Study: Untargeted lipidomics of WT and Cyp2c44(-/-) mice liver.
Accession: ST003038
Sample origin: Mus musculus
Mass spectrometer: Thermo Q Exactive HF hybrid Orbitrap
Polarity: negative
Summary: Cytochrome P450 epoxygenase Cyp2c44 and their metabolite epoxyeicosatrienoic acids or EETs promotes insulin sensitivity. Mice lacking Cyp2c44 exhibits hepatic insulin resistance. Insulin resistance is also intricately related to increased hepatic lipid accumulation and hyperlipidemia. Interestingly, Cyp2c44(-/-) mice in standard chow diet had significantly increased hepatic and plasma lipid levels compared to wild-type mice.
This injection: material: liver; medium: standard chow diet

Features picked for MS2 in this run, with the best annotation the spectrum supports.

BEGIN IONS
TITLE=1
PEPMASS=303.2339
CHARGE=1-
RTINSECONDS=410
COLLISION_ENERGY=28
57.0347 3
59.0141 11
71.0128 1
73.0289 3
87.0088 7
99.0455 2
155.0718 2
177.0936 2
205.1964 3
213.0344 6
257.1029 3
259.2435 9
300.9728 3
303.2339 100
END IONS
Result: The ion is C20H31O2-. May be an in-source fragment. (p = 0.96).
Assigned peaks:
m/z 57.0347 C3H5O-
m/z 59.0141 C2H3O2-
m/z 73.0289 C3H5O2-
m/z 99.0455 C5H7O2-
m/z 205.1964 C15H25-
m/z 259.2435 C19H31-
m/z 303.2339 C20H31O2- precursor

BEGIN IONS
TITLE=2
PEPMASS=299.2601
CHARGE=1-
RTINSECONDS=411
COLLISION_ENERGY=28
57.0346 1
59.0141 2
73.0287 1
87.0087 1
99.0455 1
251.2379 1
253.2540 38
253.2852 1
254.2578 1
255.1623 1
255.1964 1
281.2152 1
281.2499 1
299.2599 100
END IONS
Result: The ion is C18H35O3-. Class: Fatty Acyls. (p = 1.00).
Assigned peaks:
m/z 59.0141 C2H3O2-
m/z 253.2540 C17H33O-
m/z 299.2599 C18H35O3- precursor

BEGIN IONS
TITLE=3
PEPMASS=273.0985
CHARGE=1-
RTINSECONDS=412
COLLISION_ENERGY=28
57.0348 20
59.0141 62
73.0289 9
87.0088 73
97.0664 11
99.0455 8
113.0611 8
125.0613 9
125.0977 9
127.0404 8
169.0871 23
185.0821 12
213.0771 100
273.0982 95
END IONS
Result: The ion is C12H17O7-. (p = 0.99).
Assigned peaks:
m/z 57.0348 C3H5O-
m/z 59.0141 C2H3O2-
m/z 73.0289 C3H5O2-
m/z 87.0088 C3H3O3-
m/z 97.0664 C6H9O-
m/z 99.0455 C5H7O2-
m/z 113.0611 C6H9O2-
m/z 125.0613 C7H9O2-
m/z 125.0977 C8H13O-
m/z 127.0404 C6H7O3-
m/z 169.0871 C9H13O3-
m/z 185.0821 C9H13O4-
m/z 213.0771 C10H13O5-
m/z 273.0982 C12H17O7- precursor

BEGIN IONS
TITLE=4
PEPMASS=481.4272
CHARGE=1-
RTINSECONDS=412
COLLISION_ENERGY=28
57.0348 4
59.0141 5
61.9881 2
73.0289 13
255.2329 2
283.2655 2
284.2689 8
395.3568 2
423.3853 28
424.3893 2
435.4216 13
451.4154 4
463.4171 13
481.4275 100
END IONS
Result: The ion is C30H57O4-. (p = 0.95).
Assigned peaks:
m/z 57.0348 C3H5O-
m/z 59.0141 C2H3O2-
m/z 73.0289 C3H5O2-
m/z 255.2329 C16H31O2-
m/z 283.2655 C18H35O2-
m/z 423.3853 C27H51O3-
m/z 435.4216 C29H55O2-
m/z 451.4154 C29H55O3-
m/z 463.4171 C30H55O3-
m/z 481.4275 C30H57O4- precursor

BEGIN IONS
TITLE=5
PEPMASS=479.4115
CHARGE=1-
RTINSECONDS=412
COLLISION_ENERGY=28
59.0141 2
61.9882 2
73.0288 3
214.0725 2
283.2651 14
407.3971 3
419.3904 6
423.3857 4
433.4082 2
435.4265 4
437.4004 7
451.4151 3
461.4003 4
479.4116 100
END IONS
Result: The ion is C30H55O4-. (p = 1.00).
Assigned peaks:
m/z 59.0141 C2H3O2-
m/z 73.0288 C3H5O2-
m/z 283.2651 C18H35O2-
m/z 419.3904 C28H51O2-
m/z 423.3857 C27H51O3-
m/z 437.4004 C28H53O3-
m/z 451.4151 C29H55O3-
m/z 461.4003 C30H53O3-
m/z 479.4116 C30H55O4- precursor

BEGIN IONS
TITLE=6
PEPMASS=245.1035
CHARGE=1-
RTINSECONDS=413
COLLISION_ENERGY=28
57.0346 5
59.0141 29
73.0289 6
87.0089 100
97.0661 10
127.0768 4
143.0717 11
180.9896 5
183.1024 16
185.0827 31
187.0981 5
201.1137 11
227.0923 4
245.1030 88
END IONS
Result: The ion is C11H17O6-. (p = 1.00).
Assigned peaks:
m/z 57.0346 C3H5O-
m/z 59.0141 C2H3O2-
m/z 73.0289 C3H5O2-
m/z 87.0089 C3H3O3-
m/z 97.0661 C6H9O-
m/z 127.0768 C7H11O2-
m/z 143.0717 C7H11O3-
m/z 183.1024 C10H15O3-
m/z 185.0827 C9H13O4-
m/z 187.0981 C9H15O4-
m/z 201.1137 C10H17O4-
m/z 227.0923 C11H15O5-
m/z 245.1030 C11H17O6- precursor

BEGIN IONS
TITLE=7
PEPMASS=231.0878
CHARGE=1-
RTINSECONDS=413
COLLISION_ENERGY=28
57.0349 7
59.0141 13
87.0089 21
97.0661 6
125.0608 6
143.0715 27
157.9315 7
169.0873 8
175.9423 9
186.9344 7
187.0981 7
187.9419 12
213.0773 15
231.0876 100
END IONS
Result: The ion is C10H15O6-. (p = 0.99).
Assigned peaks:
m/z 57.0349 C3H5O-
m/z 59.0141 C2H3O2-
m/z 87.0089 C3H3O3-
m/z 97.0661 C6H9O-
m/z 125.0608 C7H9O2-
m/z 143.0715 C7H11O3-
m/z 169.0873 C9H13O3-
m/z 187.0981 C9H15O4-
m/z 213.0773 C10H13O5-
m/z 231.0876 C10H15O6- precursor

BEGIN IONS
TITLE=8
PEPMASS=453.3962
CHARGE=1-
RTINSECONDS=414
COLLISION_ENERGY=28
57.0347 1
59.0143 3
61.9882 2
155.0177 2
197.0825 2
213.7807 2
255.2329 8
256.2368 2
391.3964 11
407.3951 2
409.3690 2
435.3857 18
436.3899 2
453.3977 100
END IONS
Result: The ion is C28H53O4-. (p = 1.00).
Assigned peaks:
m/z 57.0347 C3H5O-
m/z 59.0143 C2H3O2-
m/z 255.2329 C16H31O2-
m/z 391.3964 C27H51O-
m/z 409.3690 C26H49O3-
m/z 435.3857 C28H51O3-
m/z 453.3977 C28H53O4- precursor

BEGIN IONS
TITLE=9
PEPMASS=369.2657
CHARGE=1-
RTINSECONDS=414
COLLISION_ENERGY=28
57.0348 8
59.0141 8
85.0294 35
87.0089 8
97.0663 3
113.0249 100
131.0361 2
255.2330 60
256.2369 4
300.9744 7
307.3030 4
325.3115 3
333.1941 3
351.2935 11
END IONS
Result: The ion is C21H37O5-. Class: Fatty Acyls. (p = 1.00).
Assigned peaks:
m/z 57.0348 C3H5O-
m/z 59.0141 C2H3O2-
m/z 85.0294 C4H5O2-
m/z 87.0089 C3H3O3-
m/z 113.0249 C5H5O3-
m/z 255.2330 C16H31O2-

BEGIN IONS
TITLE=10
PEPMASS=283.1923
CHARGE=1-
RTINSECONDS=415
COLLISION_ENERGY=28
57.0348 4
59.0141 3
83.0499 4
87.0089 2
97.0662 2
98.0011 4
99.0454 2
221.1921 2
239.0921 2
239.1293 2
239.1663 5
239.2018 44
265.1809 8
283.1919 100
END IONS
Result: C16H27O4-; most likely C16H28O4 as [M-H]-. No structure assigned. (p = 0.89).
Assigned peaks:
m/z 57.0348 C3H5O-
m/z 59.0141 C2H3O2-
m/z 83.0499 C5H7O-
m/z 87.0089 C3H3O3-
m/z 97.0662 C6H9O-
m/z 99.0454 C5H7O2-
m/z 221.1921 C15H25O-
m/z 239.1293 C13H19O4-
m/z 239.1663 C14H23O3-
m/z 239.2018 C15H27O2-
m/z 265.1809 C16H25O3-
m/z 283.1919 C16H27O4- precursor

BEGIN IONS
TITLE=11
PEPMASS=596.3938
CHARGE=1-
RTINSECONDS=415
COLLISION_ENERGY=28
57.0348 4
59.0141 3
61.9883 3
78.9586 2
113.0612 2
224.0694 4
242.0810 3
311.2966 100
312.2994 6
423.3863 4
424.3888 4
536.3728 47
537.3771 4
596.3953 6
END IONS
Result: Fragments are those of a lysophosphatidylcholine. Mass fits LPC 20:0, C28H58NO7P, as [M+HCOO]-.
Assigned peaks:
m/z 57.0348 C3H5O-
m/z 311.2966 C20H39O2-
m/z 423.3863 C27H51O3-
m/z 536.3728 C27H55NO7P-
m/z 596.3953 C29H59NO9P- precursor

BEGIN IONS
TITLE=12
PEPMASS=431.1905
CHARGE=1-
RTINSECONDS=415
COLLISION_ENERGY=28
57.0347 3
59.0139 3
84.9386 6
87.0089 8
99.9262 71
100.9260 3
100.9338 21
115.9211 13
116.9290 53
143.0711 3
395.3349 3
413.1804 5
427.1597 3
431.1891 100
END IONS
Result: No annotation.

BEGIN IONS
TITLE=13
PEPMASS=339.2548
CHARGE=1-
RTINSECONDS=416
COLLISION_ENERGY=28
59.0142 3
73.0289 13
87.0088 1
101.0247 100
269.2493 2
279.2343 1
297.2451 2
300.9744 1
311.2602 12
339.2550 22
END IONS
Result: C20H35O4-; most likely C20H36O4 as [M-H]-. No structure assigned. (p = 0.90).
Assigned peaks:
m/z 73.0289 C3H5O2-
m/z 101.0247 C4H5O3-
m/z 311.2602 C19H35O3-
m/z 339.2550 C20H35O4- precursor

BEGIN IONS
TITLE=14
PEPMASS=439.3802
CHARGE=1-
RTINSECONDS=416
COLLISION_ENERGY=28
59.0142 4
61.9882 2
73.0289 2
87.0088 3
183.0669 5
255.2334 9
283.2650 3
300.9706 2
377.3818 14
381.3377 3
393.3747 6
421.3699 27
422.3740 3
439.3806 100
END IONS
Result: The ion is C27H51O4-. (p = 0.99).
Assigned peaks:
m/z 59.0142 C2H3O2-
m/z 73.0289 C3H5O2-
m/z 87.0088 C3H3O3-
m/z 255.2334 C16H31O2-
m/z 283.2650 C18H35O2-
m/z 381.3377 C24H45O3-
m/z 393.3747 C26H49O2-
m/z 421.3699 C27H49O3-
m/z 439.3806 C27H51O4- precursor

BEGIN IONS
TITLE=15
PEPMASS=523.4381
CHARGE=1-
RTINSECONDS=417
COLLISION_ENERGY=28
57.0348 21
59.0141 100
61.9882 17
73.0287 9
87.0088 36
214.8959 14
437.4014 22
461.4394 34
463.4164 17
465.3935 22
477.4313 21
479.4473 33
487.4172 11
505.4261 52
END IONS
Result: The ion is C32H59O5-. (p = 0.99).
Assigned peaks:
m/z 57.0348 C3H5O-
m/z 59.0141 C2H3O2-
m/z 73.0287 C3H5O2-
m/z 87.0088 C3H3O3-
m/z 437.4014 C28H53O3-
m/z 463.4164 C30H55O3-
m/z 477.4313 C31H57O3-
m/z 479.4473 C31H59O3-
m/z 487.4172 C32H55O3-
m/z 505.4261 C32H57O4-

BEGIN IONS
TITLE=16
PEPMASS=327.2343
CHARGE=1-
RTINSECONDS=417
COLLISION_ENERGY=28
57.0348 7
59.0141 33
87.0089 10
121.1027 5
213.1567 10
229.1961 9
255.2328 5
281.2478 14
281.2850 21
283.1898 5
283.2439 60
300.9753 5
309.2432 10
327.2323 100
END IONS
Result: The ion is C22H31O2-. Class: Fatty Acyls. May be an in-source fragment. (p = 0.99).
Assigned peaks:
m/z 57.0348 C3H5O-
m/z 59.0141 C2H3O2-
m/z 121.1027 C9H13-
m/z 229.1961 C17H25-
m/z 283.2439 C21H31-
m/z 327.2323 C22H31O2- precursor

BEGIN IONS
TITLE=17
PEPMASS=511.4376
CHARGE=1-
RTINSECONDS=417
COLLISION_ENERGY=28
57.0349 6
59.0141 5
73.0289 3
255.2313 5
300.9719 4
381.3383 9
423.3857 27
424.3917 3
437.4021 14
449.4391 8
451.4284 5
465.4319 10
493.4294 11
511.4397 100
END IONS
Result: The ion is C31H59O5-. (p = 0.99).
Assigned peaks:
m/z 57.0349 C3H5O-
m/z 59.0141 C2H3O2-
m/z 73.0289 C3H5O2-
m/z 381.3383 C24H45O3-
m/z 423.3857 C27H51O3-
m/z 437.4021 C28H53O3-
m/z 465.4319 C30H57O3-
m/z 511.4397 C31H59O5- precursor

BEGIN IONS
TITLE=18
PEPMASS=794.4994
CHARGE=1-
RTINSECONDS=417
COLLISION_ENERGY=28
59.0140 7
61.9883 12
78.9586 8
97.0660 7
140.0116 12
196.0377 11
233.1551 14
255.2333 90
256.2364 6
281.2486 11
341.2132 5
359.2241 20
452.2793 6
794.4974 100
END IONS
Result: The ion is C43H73NO10P-. Class: Glycerophospholipids. (p = 0.97).
Assigned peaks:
m/z 59.0140 C2H3O2-
m/z 78.9586 O3P-
m/z 97.0660 C6H9O-
m/z 140.0116 C2H7NO4P-
m/z 196.0377 C5H11NO5P-
m/z 233.1551 C15H21O2-
m/z 255.2333 C16H31O2-
m/z 281.2486 C18H33O2-
m/z 341.2132 C22H29O3-
m/z 359.2241 C22H31O4-
m/z 452.2793 C21H43NO7P-
m/z 794.4974 C43H73NO10P- precursor

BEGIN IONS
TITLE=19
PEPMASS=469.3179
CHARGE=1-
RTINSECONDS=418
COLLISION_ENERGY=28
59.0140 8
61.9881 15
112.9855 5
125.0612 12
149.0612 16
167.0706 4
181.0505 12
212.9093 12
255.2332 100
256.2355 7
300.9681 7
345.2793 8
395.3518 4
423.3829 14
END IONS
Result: The ion is C26H45O7-. (p = 0.99).
Assigned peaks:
m/z 59.0140 C2H3O2-
m/z 125.0612 C7H9O2-
m/z 149.0612 C9H9O2-
m/z 181.0505 C9H9O4-
m/z 255.2332 C16H31O2-
m/z 345.2793 C23H37O2-

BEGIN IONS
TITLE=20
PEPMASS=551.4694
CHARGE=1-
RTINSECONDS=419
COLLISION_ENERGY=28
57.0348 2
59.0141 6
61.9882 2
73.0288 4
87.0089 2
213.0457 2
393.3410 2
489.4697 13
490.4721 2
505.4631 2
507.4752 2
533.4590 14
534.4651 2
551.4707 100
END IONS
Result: The ion is C34H63O5-. (p = 0.99).
Assigned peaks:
m/z 57.0348 C3H5O-
m/z 59.0141 C2H3O2-
m/z 73.0288 C3H5O2-
m/z 87.0089 C3H3O3-
m/z 489.4697 C33H61O2-
m/z 505.4631 C33H61O3-
m/z 533.4590 C34H61O4-
m/z 551.4707 C34H63O5- precursor

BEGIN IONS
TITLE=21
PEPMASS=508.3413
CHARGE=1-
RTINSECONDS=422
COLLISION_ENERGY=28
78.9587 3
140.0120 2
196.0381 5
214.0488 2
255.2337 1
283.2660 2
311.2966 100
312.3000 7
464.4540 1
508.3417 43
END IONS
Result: Fragments are those of a lysophosphatidylethanolamine. Mass fits LPE 20:0, C25H52NO7P, as [M-H]-. Branching and the place of the chain on the backbone are not determined.
Assigned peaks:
m/z 196.0381 C5H11NO5P-
m/z 311.2966 C20H39O2-
m/z 508.3417 C25H51NO7P- precursor

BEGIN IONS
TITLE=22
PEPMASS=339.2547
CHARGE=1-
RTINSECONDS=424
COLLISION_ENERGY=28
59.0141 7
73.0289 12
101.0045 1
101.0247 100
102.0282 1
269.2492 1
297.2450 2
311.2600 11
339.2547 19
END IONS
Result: The ion is C20H35O4-. (p = 0.97).
Assigned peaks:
m/z 59.0141 C2H3O2-
m/z 73.0289 C3H5O2-
m/z 101.0247 C4H5O3-
m/z 311.2600 C19H35O3-
m/z 339.2547 C20H35O4- precursor

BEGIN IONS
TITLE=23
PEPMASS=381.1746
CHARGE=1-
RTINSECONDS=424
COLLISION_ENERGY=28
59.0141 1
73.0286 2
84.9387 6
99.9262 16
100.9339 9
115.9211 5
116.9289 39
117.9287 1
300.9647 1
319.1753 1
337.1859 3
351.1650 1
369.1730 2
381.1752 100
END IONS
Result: Unassigned.

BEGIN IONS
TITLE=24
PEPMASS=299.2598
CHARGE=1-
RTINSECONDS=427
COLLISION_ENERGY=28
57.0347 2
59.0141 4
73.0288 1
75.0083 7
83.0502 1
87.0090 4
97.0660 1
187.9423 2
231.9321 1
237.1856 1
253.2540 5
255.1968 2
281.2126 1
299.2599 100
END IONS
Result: The ion is C18H35O3-. (p = 0.99).
Assigned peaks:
m/z 57.0347 C3H5O-
m/z 59.0141 C2H3O2-
m/z 73.0288 C3H5O2-
m/z 75.0083 C2H3O3-
m/z 83.0502 C5H7O-
m/z 87.0090 C3H3O3-
m/z 97.0660 C6H9O-
m/z 237.1856 C15H25O2-
m/z 253.2540 C17H33O-
m/z 255.1968 C15H27O3-
m/z 299.2599 C18H35O3- precursor

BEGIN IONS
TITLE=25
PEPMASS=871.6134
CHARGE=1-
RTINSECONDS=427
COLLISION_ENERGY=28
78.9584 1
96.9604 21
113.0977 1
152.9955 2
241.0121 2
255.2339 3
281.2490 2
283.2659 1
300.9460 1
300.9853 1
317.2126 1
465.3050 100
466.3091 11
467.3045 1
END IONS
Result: No annotation.

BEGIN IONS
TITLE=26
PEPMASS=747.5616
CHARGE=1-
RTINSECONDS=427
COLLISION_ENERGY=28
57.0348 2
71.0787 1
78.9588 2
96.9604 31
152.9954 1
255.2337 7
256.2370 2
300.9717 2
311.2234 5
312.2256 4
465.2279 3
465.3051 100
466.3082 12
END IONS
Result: Not annotated.

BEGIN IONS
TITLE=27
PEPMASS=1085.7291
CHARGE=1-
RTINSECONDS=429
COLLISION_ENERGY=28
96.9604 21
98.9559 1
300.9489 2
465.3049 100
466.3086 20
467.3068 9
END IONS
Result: Not annotated.

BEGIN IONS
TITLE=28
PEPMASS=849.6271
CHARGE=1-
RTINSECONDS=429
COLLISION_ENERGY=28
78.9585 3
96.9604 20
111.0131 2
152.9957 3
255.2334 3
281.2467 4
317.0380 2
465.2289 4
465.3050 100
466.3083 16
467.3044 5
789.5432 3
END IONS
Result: No confident match or formula.

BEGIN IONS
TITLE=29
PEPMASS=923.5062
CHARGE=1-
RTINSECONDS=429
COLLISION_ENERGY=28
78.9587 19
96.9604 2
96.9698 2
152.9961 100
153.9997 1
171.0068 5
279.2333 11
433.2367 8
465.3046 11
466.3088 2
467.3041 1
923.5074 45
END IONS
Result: [M-H]- of C45H82O15P2: DLCL 36:4, CCCCCC=CC=CCCCCCCCCC(=O)OCC(O)COP(=O)(O)OCC(O)COP(=O)(O)OCC(O)COC(=O)CCCCCCCCC=CC=CCCCCC, or an isomer much like it. Class: Glycerophospholipids. (p = 0.98).
Assigned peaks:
m/z 78.9587 O3P-
m/z 152.9961 C3H6O5P-
m/z 171.0068 C3H8O6P-
m/z 279.2333 C18H31O2-
m/z 433.2367 C21H38O7P-
m/z 923.5074 C45H81O15P2- precursor
Ranked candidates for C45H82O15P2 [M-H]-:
0.41 DLCL 36:4, CCCCCC=CC=CCCCCCCCCC(=O)OCC(O)COP(=O)(O)OCC(O)COP(=O)(O)OCC(O)COC(=O)CCCCCCCCC=CC=CCCCCC
0.59 something else

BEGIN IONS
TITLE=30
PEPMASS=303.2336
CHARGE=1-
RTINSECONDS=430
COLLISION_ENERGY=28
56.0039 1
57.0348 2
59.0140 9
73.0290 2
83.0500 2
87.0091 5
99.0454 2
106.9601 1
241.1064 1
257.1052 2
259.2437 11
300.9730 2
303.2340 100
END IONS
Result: The ion is C20H31O2-. May be an in-source fragment. (p = 0.96).
Assigned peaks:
m/z 57.0348 C3H5O-
m/z 59.0140 C2H3O2-
m/z 73.0290 C3H5O2-
m/z 83.0500 C5H7O-
m/z 99.0454 C5H7O2-
m/z 259.2437 C19H31-
m/z 303.2340 C20H31O2- precursor
